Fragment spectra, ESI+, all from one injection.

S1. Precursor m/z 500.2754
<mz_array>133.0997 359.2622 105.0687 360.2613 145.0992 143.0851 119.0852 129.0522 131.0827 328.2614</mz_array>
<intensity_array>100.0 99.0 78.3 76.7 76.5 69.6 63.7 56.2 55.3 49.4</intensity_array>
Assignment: [M+H]+ of LPE 20:5, C25H42NO7P (rule-based lipid annotation). The chain is known only by its carbons and double bonds. tR 330 s.
Peak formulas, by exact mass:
143.0851 C11H11+
119.0852 C9H11+
105.0687 C8H9+

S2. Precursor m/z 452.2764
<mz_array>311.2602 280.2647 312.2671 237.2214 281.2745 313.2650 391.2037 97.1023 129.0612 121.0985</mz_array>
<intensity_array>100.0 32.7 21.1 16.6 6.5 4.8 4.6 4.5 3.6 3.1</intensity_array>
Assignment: lysophosphatidylethanolamine; LPE 16:1; C21H42NO7P; [M+H]+. Double-bond position and branching are not determined. tR 354 s.
Peak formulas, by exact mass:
311.2602 C19H35O3+
280.2647 C18H34NO+
237.2214 C16H29O+
97.1023 C7H13+

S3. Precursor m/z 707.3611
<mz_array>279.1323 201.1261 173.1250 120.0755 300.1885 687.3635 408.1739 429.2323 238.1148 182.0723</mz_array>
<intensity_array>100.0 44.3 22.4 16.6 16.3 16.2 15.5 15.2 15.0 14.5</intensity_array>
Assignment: Formula C40H47FN8OS ([M+H]+), rings plus double bonds: 21. No structure assigned. tR 170 s.
Peak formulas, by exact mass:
687.3635 C40H47N8OS+ (HF lost)
279.1323 C15H20FN2S+
238.1148 C7H17FN5OS+

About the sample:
Species: Oculina patagonica
Mass spectrometer: maXis
Study design: Oculina patagonica corals and the pathogens Vibrio mediterranei and Vibrio coralliilyticus were studied alone and together, in petri-dish cultures and in coral experiments at 20 and 28 °C. Corals were uninfected, infected, or exposed to vibrios enclosed in dialysis membranes. The aim was to see how Vibrio competition changes coral metabolomes.
This injection: method: C18 reversed phase, ESI positive, maXis Q-TOF; setting: 20 °C; treatment: coral with the two vibrios in the same membrane; material: coral tissue
Study: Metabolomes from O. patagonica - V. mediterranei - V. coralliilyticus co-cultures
Keywords: Coral, vibrio, Coral bleaching
